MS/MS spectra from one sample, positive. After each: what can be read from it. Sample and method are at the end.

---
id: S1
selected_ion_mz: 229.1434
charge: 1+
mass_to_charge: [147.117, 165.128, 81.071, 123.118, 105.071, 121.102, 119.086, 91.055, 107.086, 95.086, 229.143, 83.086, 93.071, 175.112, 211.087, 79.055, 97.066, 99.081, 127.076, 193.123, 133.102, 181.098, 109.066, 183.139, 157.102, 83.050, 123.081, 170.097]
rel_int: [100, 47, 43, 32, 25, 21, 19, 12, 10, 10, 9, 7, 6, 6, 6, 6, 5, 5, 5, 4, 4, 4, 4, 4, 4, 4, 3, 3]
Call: [M+H]+ of FA 12:2;O2, C12H20O4; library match, given at the level the spectrum supports. Only the carbons, unsaturation and extra oxygens of the chain are known. Class: fatty acid. Observed at 5.2 min.
Peak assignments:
229.143 = precursor
193.123 = C12H17O2+ (2 H2O lost)
183.139 = C11H19O2+ (CH2O2 lost)
175.112 = C12H15O+ (3 H2O lost)
165.128 = C11H17O+ (CH2O2 + H2O lost)
157.102 = C12H13+ (H8O4 lost)
147.117 = C11H15+ (CH6O4 lost)
133.102 = C10H13+ (C2H8O4 lost)
127.076 = C7H11O2+
123.118 = C9H15+
123.081 = C8H11O+
121.102 = C9H13+
119.086 = C9H11+
109.066 = C7H9O+
107.086 = C8H11+
105.071 = C8H9+
99.081 = C6H11O+
97.066 = C6H9O+
95.086 = C7H11+
93.071 = C7H9+
91.055 = C7H7+
83.086 = C6H11+
83.050 = C5H7O+
81.071 = C6H9+
79.055 = C6H7+

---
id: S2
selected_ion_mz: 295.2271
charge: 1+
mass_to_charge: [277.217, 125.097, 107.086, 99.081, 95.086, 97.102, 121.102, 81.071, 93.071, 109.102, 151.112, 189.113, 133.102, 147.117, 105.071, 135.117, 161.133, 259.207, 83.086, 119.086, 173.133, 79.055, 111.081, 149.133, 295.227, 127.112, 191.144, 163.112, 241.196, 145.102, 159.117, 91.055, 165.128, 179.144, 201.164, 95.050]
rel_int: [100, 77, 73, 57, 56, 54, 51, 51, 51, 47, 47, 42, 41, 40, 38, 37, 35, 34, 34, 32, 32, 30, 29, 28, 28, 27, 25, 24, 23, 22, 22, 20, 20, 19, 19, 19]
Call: Ion formula C18H31O3+; adduct and structure open. Observed at 5.2 min.
Peak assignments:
295.227 = precursor
277.217 = C18H29O2+ (H2O lost)
259.207 = C18H27O+ (2 H2O lost)
241.196 = C18H25+ (3 H2O lost)
201.164 = C15H21+ (C3H10O3 lost)
191.144 = C13H19O+
179.144 = C12H19O+
165.128 = C11H17O+
163.112 = C11H15O+
161.133 = C12H17+
159.117 = C12H15+
151.112 = C10H15O+
149.133 = C11H17+
147.117 = C11H15+
145.102 = C11H13+
135.117 = C10H15+
133.102 = C10H13+
127.112 = C8H15O+
125.097 = C8H13O+
121.102 = C9H13+
119.086 = C9H11+
111.081 = C7H11O+
109.102 = C8H13+
107.086 = C8H11+
105.071 = C8H9+
99.081 = C6H11O+
97.102 = C7H13+
95.086 = C7H11+
95.050 = C6H7O+
93.071 = C7H9+
91.055 = C7H7+
83.086 = C6H11+
81.071 = C6H9+
79.055 = C6H7+

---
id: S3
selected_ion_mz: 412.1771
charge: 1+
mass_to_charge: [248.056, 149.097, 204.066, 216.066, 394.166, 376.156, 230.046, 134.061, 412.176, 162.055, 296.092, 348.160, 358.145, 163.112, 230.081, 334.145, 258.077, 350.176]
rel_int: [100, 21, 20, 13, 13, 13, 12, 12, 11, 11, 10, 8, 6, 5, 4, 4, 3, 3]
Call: Ion C23H26NO6+, likely [M+H]+ of C23H25NO6; structure open. Observed at 5.3 min.
Peak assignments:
412.176 = precursor
394.166 = C23H24NO5+ (H2O lost)
376.156 = C23H22NO4+ (2 H2O lost)
358.145 = C23H20NO3+ (3 H2O lost)
348.160 = C22H22NO3+ (CH2O2 + H2O lost)
296.092 = C17H14NO4+
248.056 = C12H10NO5+
230.046 = C12H8NO4+
216.066 = C12H10NO3+
204.066 = C11H10NO3+
163.112 = C11H15O+
162.055 = C9H8NO2+
149.097 = C10H13O+
134.061 = C8H8NO+

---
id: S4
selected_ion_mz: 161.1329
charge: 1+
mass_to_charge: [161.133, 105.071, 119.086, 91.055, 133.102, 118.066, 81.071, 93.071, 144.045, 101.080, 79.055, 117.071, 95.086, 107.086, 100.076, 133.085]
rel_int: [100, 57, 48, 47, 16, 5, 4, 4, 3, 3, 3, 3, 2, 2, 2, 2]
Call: Ion formula C12H17+; adduct and structure open. May be an in-source fragment of S2. Observed at 5.2 min.
Peak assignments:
161.133 = precursor
133.102 = C10H13+ (C2H4 lost)
119.086 = C9H11+ (C3H6 lost)
117.071 = C9H9+ (C3H8 lost)
107.086 = C8H11+ (C4H6 lost)
105.071 = C8H9+ (C4H8 lost)
95.086 = C7H11+ (C5H6 lost)
93.071 = C7H9+ (C5H8 lost)
91.055 = C7H7+ (C5H10 lost)
81.071 = C6H9+ (C6H8 lost)
79.055 = C6H7+ (C6H10 lost)

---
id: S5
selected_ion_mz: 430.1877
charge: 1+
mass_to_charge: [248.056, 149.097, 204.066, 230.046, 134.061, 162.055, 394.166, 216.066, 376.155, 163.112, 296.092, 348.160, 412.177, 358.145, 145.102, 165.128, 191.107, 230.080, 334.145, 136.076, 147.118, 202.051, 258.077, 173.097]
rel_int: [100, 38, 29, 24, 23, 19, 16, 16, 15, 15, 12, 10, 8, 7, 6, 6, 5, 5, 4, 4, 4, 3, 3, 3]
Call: Ion C23H28NO7+, likely [M+H]+ of C23H27NO7; structure open. Observed at 5.3 min.
Peak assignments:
412.177 = C23H26NO6+ (H2O lost)
394.166 = C23H24NO5+ (2 H2O lost)
376.155 = C23H22NO4+ (3 H2O lost)
358.145 = C23H20NO3+ (H8O4 lost)
348.160 = C22H22NO3+ (CH6O4 lost)
334.145 = C21H20NO3+ (C2H8O4 lost)
296.092 = C17H14NO4+
248.056 = C12H10NO5+
230.046 = C12H8NO4+
216.066 = C12H10NO3+
204.066 = C11H10NO3+
191.107 = C12H15O2+
165.128 = C11H17O+
163.112 = C11H15O+
162.055 = C9H8NO2+
149.097 = C10H13O+
145.102 = C11H13+
134.061 = C8H8NO+

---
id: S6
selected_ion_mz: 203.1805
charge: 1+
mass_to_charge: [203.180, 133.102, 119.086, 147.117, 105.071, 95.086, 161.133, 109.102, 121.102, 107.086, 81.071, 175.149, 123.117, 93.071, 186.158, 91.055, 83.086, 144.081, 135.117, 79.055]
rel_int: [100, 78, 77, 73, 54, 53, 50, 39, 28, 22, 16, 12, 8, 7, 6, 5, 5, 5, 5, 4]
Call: Ion formula C15H23+; adduct and structure open. Observed at 5.4 min.
Peak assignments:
203.180 = precursor
175.149 = C13H19+ (C2H4 lost)
161.133 = C12H17+ (C3H6 lost)
147.117 = C11H15+ (C4H8 lost)
135.117 = C10H15+ (C5H8 lost)
133.102 = C10H13+ (C5H10 lost)
123.117 = C9H15+ (C6H8 lost)
121.102 = C9H13+ (C6H10 lost)
119.086 = C9H11+ (C6H12 lost)
109.102 = C8H13+ (C7H10 lost)
107.086 = C8H11+ (C7H12 lost)
105.071 = C8H9+ (C7H14 lost)
95.086 = C7H11+
93.071 = C7H9+
91.055 = C7H7+
83.086 = C6H11+
81.071 = C6H9+
79.055 = C6H7+

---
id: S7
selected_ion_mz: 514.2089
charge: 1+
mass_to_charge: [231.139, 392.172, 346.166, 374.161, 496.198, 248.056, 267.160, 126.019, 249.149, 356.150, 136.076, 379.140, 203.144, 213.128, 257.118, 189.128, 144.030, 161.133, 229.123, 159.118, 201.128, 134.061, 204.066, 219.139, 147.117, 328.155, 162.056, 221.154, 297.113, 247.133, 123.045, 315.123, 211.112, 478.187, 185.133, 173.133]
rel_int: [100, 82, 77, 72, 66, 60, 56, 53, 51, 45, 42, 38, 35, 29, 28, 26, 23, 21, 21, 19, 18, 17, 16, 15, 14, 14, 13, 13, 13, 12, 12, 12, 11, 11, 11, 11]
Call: Precursor ion composition C27H32NO9+; no structure assigned. Observed at 5.3 min.
Peak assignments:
496.198 = C27H30NO8+ (H2O lost)
478.187 = C27H28NO7+ (2 H2O lost)
392.172 = C20H26NO7+
379.140 = C19H23O8+
374.161 = C20H24NO6+
356.150 = C20H22NO5+
346.166 = C19H24NO5+
328.155 = C19H22NO4+
315.123 = C18H19O5+
297.113 = C18H17O4+
267.160 = C15H23O4+
257.118 = C16H17O3+
249.149 = C15H21O3+
248.056 = C12H10NO5+
231.139 = C15H19O2+
229.123 = C15H17O2+
221.154 = C14H21O2+
219.139 = C14H19O2+
213.128 = C15H17O+
211.112 = C15H15O+
204.066 = C11H10NO3+
203.144 = C14H19O+
201.128 = C14H17O+
189.128 = C13H17O+
185.133 = C14H17+
173.133 = C13H17+
162.056 = C9H8NO2+
161.133 = C12H17+
159.118 = C12H15+
147.117 = C11H15+
144.030 = C5H6NO4+
136.076 = C8H10NO+
134.061 = C8H8NO+
126.019 = C5H4NO3+
123.045 = C7H7O2+

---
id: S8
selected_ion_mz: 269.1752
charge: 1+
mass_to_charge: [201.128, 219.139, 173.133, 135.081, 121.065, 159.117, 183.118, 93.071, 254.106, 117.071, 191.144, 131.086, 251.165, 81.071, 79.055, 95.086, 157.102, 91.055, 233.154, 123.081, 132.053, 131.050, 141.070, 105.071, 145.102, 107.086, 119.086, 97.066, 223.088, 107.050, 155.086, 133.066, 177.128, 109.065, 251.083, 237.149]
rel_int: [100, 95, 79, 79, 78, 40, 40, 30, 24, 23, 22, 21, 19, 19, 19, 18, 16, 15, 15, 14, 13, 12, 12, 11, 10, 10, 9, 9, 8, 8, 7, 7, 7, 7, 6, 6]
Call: Ion formula C15H25O4+; adduct and structure open. Observed at 5.3 min.
Peak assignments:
251.165 = C15H23O3+ (H2O lost)
237.149 = C14H21O3+ (CH4O lost)
233.154 = C15H21O2+ (2 H2O lost)
219.139 = C14H19O2+ (CH6O2 lost)
201.128 = C14H17O+ (CH8O3 lost)
191.144 = C13H19O+ (C2H6O3 lost)
183.118 = C14H15+ (CH10O4 lost)
177.128 = C12H17O+ (C3H8O3 lost)
173.133 = C13H17+ (C2H8O4 lost)
159.117 = C12H15+
157.102 = C12H13+
155.086 = C12H11+
145.102 = C11H13+
141.070 = C11H9+
135.081 = C9H11O+
133.066 = C9H9O+
131.086 = C10H11+
131.050 = C9H7O+
123.081 = C8H11O+
121.065 = C8H9O+
119.086 = C9H11+
117.071 = C9H9+
109.065 = C7H9O+
107.086 = C8H11+
107.050 = C7H7O+
105.071 = C8H9+
97.066 = C6H9O+
95.086 = C7H11+
93.071 = C7H9+
91.055 = C7H7+
81.071 = C6H9+
79.055 = C6H7+

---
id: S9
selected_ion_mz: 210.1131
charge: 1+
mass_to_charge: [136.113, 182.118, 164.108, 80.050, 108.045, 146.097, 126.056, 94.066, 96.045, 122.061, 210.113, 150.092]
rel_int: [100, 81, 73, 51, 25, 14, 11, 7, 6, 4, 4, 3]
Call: Ion C11H16NO3+, likely [M+H]+ of C11H15NO3; structure open. Observed at 5.3 min.
Peak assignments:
210.113 = precursor
182.118 = C10H16NO2+ (CO lost)
164.108 = C10H14NO+ (CH2O2 lost)
146.097 = C10H12N+ (CH2O2 + H2O lost)
136.113 = C9H14N+ (C2H2O3 lost)
126.056 = C6H8NO2+ (C5H8O lost)
108.045 = C6H6NO+
96.045 = C5H6NO+
94.066 = C6H8N+
80.050 = C5H6N+
Structure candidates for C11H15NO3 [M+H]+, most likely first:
2-(2-formylpyrrol-1-yl)-4-methylpentanoic acid, CC(C)CC(C(=O)O)n1cccc1C=O, p=24%
2-(2-formylpyrrol-1-yl)-3-methylpentanoic acid, CCC(C)C(C(=O)O)n1cccc1C=O, p=15%
6-(5-formyl-1H-pyrrol-2-yl)hexanoic acid, O=Cc1ccc(CCCCCC(=O)O)[nH]1, p=5%
not listed, p=56%

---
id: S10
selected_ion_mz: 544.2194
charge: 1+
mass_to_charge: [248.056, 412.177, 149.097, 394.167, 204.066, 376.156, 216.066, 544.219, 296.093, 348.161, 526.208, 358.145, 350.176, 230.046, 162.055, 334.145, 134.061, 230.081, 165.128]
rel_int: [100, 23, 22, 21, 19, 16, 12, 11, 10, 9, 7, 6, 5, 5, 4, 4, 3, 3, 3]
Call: Ion formula C28H34NO10+; adduct and structure open. Observed at 5.2 min.
Peak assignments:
544.219 = precursor
526.208 = C28H32NO9+ (H2O lost)
412.177 = C23H26NO6+
394.167 = C23H24NO5+
376.156 = C23H22NO4+
350.176 = C22H24NO3+
348.161 = C22H22NO3+
296.093 = C17H14NO4+
248.056 = C12H10NO5+
230.046 = C12H8NO4+
216.066 = C12H10NO3+
204.066 = C11H10NO3+
149.097 = C10H13O+

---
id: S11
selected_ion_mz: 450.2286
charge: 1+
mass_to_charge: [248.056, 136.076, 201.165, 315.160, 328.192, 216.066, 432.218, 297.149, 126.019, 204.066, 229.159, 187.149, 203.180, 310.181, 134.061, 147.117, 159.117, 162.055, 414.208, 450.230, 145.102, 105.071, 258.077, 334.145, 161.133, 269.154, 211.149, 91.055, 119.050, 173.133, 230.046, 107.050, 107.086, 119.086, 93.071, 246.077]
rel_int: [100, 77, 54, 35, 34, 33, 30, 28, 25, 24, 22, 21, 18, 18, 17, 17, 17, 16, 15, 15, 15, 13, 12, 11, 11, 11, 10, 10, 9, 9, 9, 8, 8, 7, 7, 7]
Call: Ion formula C27H32NO5+; adduct and structure open. Observed at 5.2 min.
Peak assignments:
450.230 = precursor
432.218 = C27H30NO4+ (H2O lost)
414.208 = C27H28NO3+ (2 H2O lost)
334.145 = C21H20NO3+
328.192 = C20H26NO3+
315.160 = C19H23O4+
310.181 = C20H24NO2+
297.149 = C19H21O3+
269.154 = C18H21O2+
258.077 = C14H12NO4+
248.056 = C12H10NO5+
246.077 = C13H12NO4+
230.046 = C12H8NO4+
229.159 = C16H21O+
216.066 = C12H10NO3+
211.149 = C16H19+
204.066 = C11H10NO3+
203.180 = C15H23+
201.165 = C15H21+
187.149 = C14H19+
173.133 = C13H17+
162.055 = C9H8NO2+
161.133 = C12H17+
159.117 = C12H15+
147.117 = C11H15+
145.102 = C11H13+
136.076 = C8H10NO+
134.061 = C8H8NO+
126.019 = C5H4NO3+
119.086 = C9H11+
119.050 = C8H7O+
107.086 = C8H11+
107.050 = C7H7O+
105.071 = C8H9+
93.071 = C7H9+
91.055 = C7H7+

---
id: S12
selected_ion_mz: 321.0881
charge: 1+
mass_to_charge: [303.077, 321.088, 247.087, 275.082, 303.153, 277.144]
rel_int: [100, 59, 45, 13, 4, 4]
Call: Ion C18H13N2O4+, likely [M+H]+ of C18H12N2O4; structure open. Observed at 5.3 min.
Peak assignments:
321.088 = precursor
303.077 = C18H11N2O3+ (H2O lost)
275.082 = C17H11N2O2+ (CH2O2 lost)
247.087 = C16H11N2O+ (C2H2O3 lost)

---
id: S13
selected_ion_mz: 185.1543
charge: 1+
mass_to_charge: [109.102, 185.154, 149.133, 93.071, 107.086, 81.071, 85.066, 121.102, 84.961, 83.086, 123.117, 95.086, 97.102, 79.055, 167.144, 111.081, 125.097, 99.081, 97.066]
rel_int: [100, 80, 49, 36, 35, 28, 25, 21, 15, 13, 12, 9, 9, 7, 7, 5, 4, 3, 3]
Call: Ion C11H21O2+, likely [M+H]+ of C11H20O2; structure open. Observed at 5.4 min.
Peak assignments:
185.154 = precursor
167.144 = C11H19O+ (H2O lost)
149.133 = C11H17+ (2 H2O lost)
123.117 = C9H15+ (C2H6O2 lost)
121.102 = C9H13+ (C2H8O2 lost)
111.081 = C7H11O+ (C4H10O lost)
109.102 = C8H13+ (C3H8O2 lost)
107.086 = C8H11+ (C3H10O2 lost)
97.102 = C7H13+ (C4H8O2 lost)
95.086 = C7H11+ (C4H10O2 lost)
93.071 = C7H9+ (C4H12O2 lost)
85.066 = C5H9O+
83.086 = C6H11+
81.071 = C6H9+
79.055 = C6H7+

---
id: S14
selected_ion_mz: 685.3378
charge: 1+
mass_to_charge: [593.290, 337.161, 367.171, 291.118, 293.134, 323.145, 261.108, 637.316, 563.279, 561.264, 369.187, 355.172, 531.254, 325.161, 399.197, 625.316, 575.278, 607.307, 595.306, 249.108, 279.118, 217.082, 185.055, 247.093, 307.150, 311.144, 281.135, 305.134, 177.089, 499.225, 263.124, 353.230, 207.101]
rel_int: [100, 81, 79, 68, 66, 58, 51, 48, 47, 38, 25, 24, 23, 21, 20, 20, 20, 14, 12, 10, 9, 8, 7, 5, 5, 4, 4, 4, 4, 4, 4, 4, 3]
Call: Unknown. Observed at 5.3 min.

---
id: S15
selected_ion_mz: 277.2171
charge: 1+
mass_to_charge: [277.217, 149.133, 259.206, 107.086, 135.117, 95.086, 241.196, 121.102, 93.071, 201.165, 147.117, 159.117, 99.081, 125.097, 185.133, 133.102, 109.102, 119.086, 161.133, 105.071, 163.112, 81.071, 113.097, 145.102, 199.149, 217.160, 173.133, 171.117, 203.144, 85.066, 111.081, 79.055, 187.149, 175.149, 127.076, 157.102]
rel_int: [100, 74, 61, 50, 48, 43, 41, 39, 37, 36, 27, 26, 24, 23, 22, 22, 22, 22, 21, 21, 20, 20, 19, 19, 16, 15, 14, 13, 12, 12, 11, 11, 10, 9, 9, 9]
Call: Ion formula C18H29O2+; adduct and structure open. Observed at 5.2 min.
Peak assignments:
277.217 = precursor
259.206 = C18H27O+ (H2O lost)
241.196 = C18H25+ (2 H2O lost)
217.160 = C15H21O+ (C3H8O lost)
203.144 = C14H19O+ (C4H10O lost)
201.165 = C15H21+ (C3H8O2 lost)
199.149 = C15H19+ (C3H10O2 lost)
187.149 = C14H19+ (C4H10O2 lost)
175.149 = C13H19+
173.133 = C13H17+
163.112 = C11H15O+
161.133 = C12H17+
159.117 = C12H15+
149.133 = C11H17+
147.117 = C11H15+
145.102 = C11H13+
135.117 = C10H15+
133.102 = C10H13+
127.076 = C7H11O2+
125.097 = C8H13O+
121.102 = C9H13+
119.086 = C9H11+
113.097 = C7H13O+
111.081 = C7H11O+
109.102 = C8H13+
107.086 = C8H11+
105.071 = C8H9+
99.081 = C6H11O+
95.086 = C7H11+
93.071 = C7H9+
85.066 = C5H9O+
81.071 = C6H9+
79.055 = C6H7+

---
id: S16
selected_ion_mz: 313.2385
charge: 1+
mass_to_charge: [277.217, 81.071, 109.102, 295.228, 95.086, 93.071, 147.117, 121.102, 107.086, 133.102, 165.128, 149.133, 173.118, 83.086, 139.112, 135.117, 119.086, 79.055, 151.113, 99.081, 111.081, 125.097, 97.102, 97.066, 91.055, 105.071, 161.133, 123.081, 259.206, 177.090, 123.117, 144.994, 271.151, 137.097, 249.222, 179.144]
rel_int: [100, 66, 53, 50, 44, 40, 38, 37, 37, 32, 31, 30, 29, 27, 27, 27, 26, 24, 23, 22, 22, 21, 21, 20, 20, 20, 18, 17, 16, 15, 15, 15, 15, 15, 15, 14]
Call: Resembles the [M+H-H2O]+ spectrum of FA 18:2;O3 (m/z 311.2217); the precursor differs by +H2. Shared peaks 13, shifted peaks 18. Ion formula C18H33O4+. The link is tentative. Observed at 5.3 min.
Peak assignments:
295.228 = C18H31O3+ (H2O lost)
277.217 = C18H29O2+ (2 H2O lost)
179.144 = C12H19O+
165.128 = C11H17O+
161.133 = C12H17+
151.113 = C10H15O+
149.133 = C11H17+
147.117 = C11H15+
139.112 = C9H15O+
137.097 = C9H13O+
135.117 = C10H15+
133.102 = C10H13+
125.097 = C8H13O+
123.117 = C9H15+
123.081 = C8H11O+
121.102 = C9H13+
119.086 = C9H11+
111.081 = C7H11O+
109.102 = C8H13+
107.086 = C8H11+
105.071 = C8H9+
99.081 = C6H11O+
97.102 = C7H13+
97.066 = C6H9O+
95.086 = C7H11+
93.071 = C7H9+
91.055 = C7H7+
83.086 = C6H11+
81.071 = C6H9+
79.055 = C6H7+

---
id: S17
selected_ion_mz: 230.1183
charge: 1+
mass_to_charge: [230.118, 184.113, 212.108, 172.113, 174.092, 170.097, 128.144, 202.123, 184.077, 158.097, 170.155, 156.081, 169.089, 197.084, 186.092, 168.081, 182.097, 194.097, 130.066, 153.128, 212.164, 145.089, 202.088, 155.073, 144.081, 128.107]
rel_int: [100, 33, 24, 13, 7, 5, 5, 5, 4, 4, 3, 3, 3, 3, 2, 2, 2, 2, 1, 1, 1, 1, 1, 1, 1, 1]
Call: Ion C14H16NO2+, likely [M+H]+ of C14H15NO2; structure open. Likely class: Indoles and derivatives. Observed at 5.3 min.
Peak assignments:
230.118 = precursor
212.108 = C14H14NO+ (H2O lost)
202.123 = C13H16NO+ (CO lost)
194.097 = C14H12N+ (2 H2O lost)
186.092 = C12H12NO+ (C2H4O lost)
184.113 = C13H14N+ (CH2O2 lost)
184.077 = C12H10NO+ (C2H6O lost)
182.097 = C13H12N+ (CH4O2 lost)
174.092 = C11H12NO+ (C3H4O lost)
172.113 = C12H14N+ (C2H2O2 lost)
170.097 = C12H12N+ (C2H4O2 lost)
168.081 = C12H10N+ (C2H6O2 lost)
158.097 = C11H12N+ (C3H4O2 lost)
156.081 = C11H10N+ (C3H6O2 lost)
130.066 = C9H8N+

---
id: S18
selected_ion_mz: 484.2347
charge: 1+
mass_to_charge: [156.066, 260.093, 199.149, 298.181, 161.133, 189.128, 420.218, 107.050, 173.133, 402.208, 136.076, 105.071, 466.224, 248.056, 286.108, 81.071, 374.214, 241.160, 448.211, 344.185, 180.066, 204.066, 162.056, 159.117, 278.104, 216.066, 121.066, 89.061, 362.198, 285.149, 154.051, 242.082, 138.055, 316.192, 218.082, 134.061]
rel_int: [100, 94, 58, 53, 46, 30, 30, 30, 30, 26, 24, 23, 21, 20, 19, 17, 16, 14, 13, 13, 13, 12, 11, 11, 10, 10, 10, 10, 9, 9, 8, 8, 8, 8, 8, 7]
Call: Ion C27H34NO7+, likely [M+H]+ of C27H33NO7; structure open. Observed at 5.3 min.
Peak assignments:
466.224 = C27H32NO6+ (H2O lost)
420.218 = C26H30NO4+ (CH2O2 + H2O lost)
402.208 = C26H28NO3+ (CH6O4 lost)
374.214 = C25H28NO2+
362.198 = C20H28NO5+
344.185 = C17H28O7+•
316.192 = C19H26NO3+
298.181 = C19H24NO2+
286.108 = C16H16NO4+
285.149 = C18H21O3+
278.104 = C14H16NO5+
260.093 = C14H14NO4+
248.056 = C12H10NO5+
242.082 = C14H12NO3+
241.160 = C17H21O+
218.082 = C12H12NO3+
216.066 = C12H10NO3+
204.066 = C11H10NO3+
199.149 = C15H19+
189.128 = C13H17O+
180.066 = C9H10NO3+
173.133 = C13H17+
162.056 = C9H8NO2+
161.133 = C12H17+
159.117 = C12H15+
156.066 = C7H10NO3+
154.051 = C7H8NO3+
138.055 = C7H8NO2+
136.076 = C8H10NO+
134.061 = C8H8NO+
121.066 = C8H9O+
107.050 = C7H7O+
105.071 = C8H9+
81.071 = C6H9+

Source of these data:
Species: Epicoccum nigrum
Mass spectrometer: Q Exactive
Study design: Crude extracts of fungal and bacterial strains isolated from citrus trees under high citrus greening (HLB) pressure were profiled by LC-MS. All strains inhibited Liberibacter crescens in vitro. The design has no replicated comparison groups.
Preparation in this study: Crude extracts of 1 L cultures grown for 1 week; analysed on a Q Exactive mass spectrometer.
Sample metadata: strain: cf0051; setting: dark; material: crude extract of culture; time: 1 week
Data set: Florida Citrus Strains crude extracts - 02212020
